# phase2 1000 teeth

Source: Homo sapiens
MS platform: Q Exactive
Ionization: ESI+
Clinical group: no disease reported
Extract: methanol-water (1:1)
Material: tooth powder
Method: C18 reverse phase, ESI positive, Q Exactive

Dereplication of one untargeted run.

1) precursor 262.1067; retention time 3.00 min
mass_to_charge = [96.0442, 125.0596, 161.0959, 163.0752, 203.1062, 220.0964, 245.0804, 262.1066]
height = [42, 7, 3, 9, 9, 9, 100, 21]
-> Ion formula C14H16NO4+; adduct and structure open.
Assigned peaks: 262.1066: C14H16NO4+ precursor; 245.0804: C14H13O4+ loss of NH3; 220.0964: C12H14NO3+ loss of C2H2O; 203.1062: C13H15O2+ loss of CHNO2; 163.0752: C10H11O2+ loss of C4H5NO2; 125.0596: C7H9O2+; 96.0442: C5H6NO+

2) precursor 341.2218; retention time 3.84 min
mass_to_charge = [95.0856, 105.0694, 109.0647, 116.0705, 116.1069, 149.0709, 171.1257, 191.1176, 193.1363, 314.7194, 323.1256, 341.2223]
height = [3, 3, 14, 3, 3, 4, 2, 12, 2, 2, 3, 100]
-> Ion formula C21H29N2O2+; adduct and structure open.
Assigned peaks: 341.2223: C21H29N2O2+ precursor; 191.1176: C11H15N2O+; 149.0709: C8H9N2O+; 116.1069: C6H14NO+; 116.0705: C5H10NO2+; 109.0647: C7H9O+; 105.0694: C8H9+; 95.0856: C7H11+

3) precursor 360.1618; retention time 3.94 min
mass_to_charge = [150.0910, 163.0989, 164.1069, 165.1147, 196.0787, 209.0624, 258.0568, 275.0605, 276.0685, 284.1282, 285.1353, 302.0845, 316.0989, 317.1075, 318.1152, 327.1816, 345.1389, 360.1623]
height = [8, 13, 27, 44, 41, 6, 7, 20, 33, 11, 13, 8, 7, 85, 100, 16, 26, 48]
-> Tentative composition C20H26NO3S+.
Assigned peaks: 360.1623: C20H26NO3S+ precursor; 345.1389: C19H23NO3S+•; 327.1816: C20H25NO3+•; 318.1152: C17H20NO3S+ loss of C3H6; 317.1075: C17H19NO3S+•; 316.0989: C17H18NO3S+ loss of C3H8; 302.0845: C16H16NO3S+ loss of C4H10; 285.1353: C17H19NO3+•; 284.1282: C17H18NO3+ loss of C3H8S; 276.0685: C14H14NO3S+ loss of C6H12; 275.0605: C14H13NO3S+•; 258.0568: C14H12NO2S+; 209.0624: C11H13O2S+; 196.0787: C10H14NOS+; 165.1147: C10H15NO+•; 164.1069: C10H14NO+; 163.0989: C10H13NO+•; 150.0910: C9H12NO+

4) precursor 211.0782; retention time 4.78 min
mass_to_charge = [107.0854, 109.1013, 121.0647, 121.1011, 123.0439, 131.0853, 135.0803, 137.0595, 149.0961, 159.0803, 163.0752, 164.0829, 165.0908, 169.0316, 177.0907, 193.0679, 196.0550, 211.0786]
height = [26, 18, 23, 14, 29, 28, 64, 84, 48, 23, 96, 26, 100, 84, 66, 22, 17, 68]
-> Ion formula C11H15O2S+; adduct and structure open.
Assigned peaks: 211.0786: C11H15O2S+ precursor; 196.0550: C10H12O2S+•; 193.0679: C11H13OS+ loss of H2O; 177.0907: C11H13O2+ loss of H2S; 169.0316: C8H9O2S+ loss of C3H6; 165.0908: C10H13O2+ loss of CH2S; 164.0829: C10H12O2+•; 163.0752: C10H11O2+ loss of CH4S; 159.0803: C11H11O+ loss of H4OS; 149.0961: C10H13O+ loss of CH2OS; 137.0595: C8H9O2+ loss of C3H6S; 135.0803: C9H11O+ loss of C2H4OS; 131.0853: C10H11+ loss of CH4O2S; 123.0439: C7H7O2+ loss of C4H8S; 121.1011: C9H13+ loss of C2H2O2S; 121.0647: C8H9O+ loss of C3H6OS; 109.1013: C8H13+; 107.0854: C8H11+

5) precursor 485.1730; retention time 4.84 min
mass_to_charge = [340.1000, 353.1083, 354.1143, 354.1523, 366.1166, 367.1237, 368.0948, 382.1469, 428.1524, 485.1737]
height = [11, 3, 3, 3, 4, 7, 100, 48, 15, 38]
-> Ion C25H29N2O6S+, likely [M+H]+ of C25H28N2O6S; structure open.
Assigned peaks: 485.1737: C25H29N2O6S+ precursor; 428.1524: C23H26NO5S+ loss of C2H3NO; 382.1469: C22H24NO3S+; 368.0948: C20H18NO4S+; 366.1166: C21H20NO3S+; 340.1000: C19H18NO3S+

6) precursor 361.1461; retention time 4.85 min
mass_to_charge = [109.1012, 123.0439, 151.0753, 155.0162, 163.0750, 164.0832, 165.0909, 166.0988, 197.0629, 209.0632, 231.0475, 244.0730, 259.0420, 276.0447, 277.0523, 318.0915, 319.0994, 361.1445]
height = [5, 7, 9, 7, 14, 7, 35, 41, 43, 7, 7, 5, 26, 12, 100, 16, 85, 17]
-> The ion is best explained as C20H25O4S+.
Assigned peaks: 361.1445: C20H25O4S+ precursor; 319.0994: C17H19O4S+ loss of C3H6; 318.0915: C17H18O4S+•; 277.0523: C14H13O4S+ loss of C6H12; 276.0447: C14H12O4S+•; 259.0420: C14H11O3S+; 231.0475: C13H11O2S+; 209.0632: C11H13O2S+; 197.0629: C10H13O2S+; 166.0988: C10H14O2+•; 165.0909: C10H13O2+; 163.0750: C10H11O2+; 155.0162: C7H7O2S+; 151.0753: C9H11O2+; 123.0439: C7H7O2+; 109.1012: C8H13+

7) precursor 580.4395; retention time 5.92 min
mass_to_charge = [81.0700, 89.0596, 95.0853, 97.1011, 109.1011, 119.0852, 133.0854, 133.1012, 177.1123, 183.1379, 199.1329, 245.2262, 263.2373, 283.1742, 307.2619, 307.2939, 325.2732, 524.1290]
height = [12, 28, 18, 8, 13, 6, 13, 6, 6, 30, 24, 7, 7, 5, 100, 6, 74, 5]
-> Ion C30H62NO9+, likely [M+NH4]+ of C30H58O9; structure open.
Assigned peaks: 307.2619: C20H35O2+; 283.1742: C12H27O7+; 263.2373: C18H31O+; 245.2262: C18H29+; 199.1329: C11H19O3+; 183.1379: C11H19O2+; 177.1123: C8H17O4+; 133.1012: C10H13+; 133.0854: C6H13O3+; 119.0852: C9H11+; 109.1011: C8H13+; 97.1011: C7H13+; 95.0853: C7H11+; 89.0596: C4H9O2+; 81.0700: C6H9+
Chance of each structure for C30H58O9 [M+NH4]+: CCCCCCC(O)CC=CCCCCCCCC(=O)OCCOCCOCCOCCOCCOCCO (in silico), p=0.09; CCCCCCCCC1OC1CCCCCCCC(=O)OCCOCCOCCOCCOCCOCCO (in silico), p=0.03; none of these, p=0.88

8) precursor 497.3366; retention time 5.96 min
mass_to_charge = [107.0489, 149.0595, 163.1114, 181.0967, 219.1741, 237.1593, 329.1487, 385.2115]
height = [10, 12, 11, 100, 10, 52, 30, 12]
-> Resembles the [M+H]+ spectrum of Antioxidant 1024 (CC(C)(C)c1cc(CCC(=O)NNC(=O)CCc2cc(C(C)(C)C)c(O)c(C(C)(C)C)c2)cc(C(C)(C)C)c1O, m/z 553.4000); the precursor differs by -C4H8. So [M+H]+ of C30H44N2O4. Treat the relationship as a lead only.
Assigned peaks: 385.2115: C22H29N2O4+; 329.1487: C18H21N2O4+; 237.1593: C13H21N2O2+; 219.1741: C15H23O+; 181.0967: C9H13N2O2+; 163.1114: C11H15O+; 149.0595: C9H9O2+; 107.0489: C7H7O+
